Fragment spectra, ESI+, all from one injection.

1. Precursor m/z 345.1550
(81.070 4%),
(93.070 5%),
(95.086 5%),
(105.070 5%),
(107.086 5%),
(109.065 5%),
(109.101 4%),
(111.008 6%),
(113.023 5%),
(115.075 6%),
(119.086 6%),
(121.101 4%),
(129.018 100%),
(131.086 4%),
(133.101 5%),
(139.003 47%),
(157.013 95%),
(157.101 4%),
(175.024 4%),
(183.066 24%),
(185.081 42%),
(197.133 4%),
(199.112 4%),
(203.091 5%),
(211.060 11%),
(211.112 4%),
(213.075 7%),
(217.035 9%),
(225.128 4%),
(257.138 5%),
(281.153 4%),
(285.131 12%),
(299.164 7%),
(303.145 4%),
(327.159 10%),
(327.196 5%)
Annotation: Composition C16H25O8+; not identified further. Elutes at 481 s.
Peak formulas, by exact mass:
303.145 = C14H23O7+ loss of C2H2O
257.138 = C13H21O5+ loss of C3H4O3
217.035 = C8H9O7+ loss of C8H16O
211.060 = C10H11O5+ loss of C6H14O3
203.091 = C9H15O5+ loss of C7H10O3
197.133 = C15H17+ loss of CH8O8
185.081 = C9H13O4+ loss of C7H12O4
183.066 = C9H11O4+ loss of C7H14O4
157.101 = C12H13+ loss of C4H12O8
157.013 = C6H5O5+ loss of C10H20O3
133.101 = C10H13+
129.018 = C5H5O4+
121.101 = C9H13+
119.086 = C9H11+
115.075 = C6H11O2+
113.023 = C5H5O3+
111.008 = C5H3O3+
109.065 = C7H9O+
107.086 = C8H11+
105.070 = C8H9+
95.086 = C7H11+
93.070 = C7H9+
81.070 = C6H9+

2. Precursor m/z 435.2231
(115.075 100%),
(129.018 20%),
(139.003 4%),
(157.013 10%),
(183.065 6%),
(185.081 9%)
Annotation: C20H35O10+; most likely C20H34O10 as [M+H]+. No structure assigned. Elutes at 483 s.
Peak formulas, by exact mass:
185.081 = C9H13O4+
183.065 = C9H11O4+
157.013 = C6H5O5+
129.018 = C5H5O4+
115.075 = C6H11O2+

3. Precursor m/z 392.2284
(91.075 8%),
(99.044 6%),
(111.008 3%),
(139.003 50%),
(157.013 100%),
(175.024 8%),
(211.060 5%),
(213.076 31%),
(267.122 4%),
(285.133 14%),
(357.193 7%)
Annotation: C18H34NO8+; most likely C18H30O8 as [M+NH4]+. No structure assigned. Elutes at 485 s.
Peak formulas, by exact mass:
213.076 = C10H13O5+ loss of C8H21NO3
211.060 = C10H11O5+ loss of C8H23NO3
175.024 = C6H7O6+
157.013 = C6H5O5+
99.044 = C5H7O2+
91.075 = C4H11O2+

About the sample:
Study organism: Coral reef
Preparation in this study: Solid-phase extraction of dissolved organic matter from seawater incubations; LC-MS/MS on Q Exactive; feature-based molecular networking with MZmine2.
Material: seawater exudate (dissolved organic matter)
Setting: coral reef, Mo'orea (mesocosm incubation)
Project: IIN - Coral Reef Metabolites Moorea
Tags: GNPS, iin, coral reef, Moorea
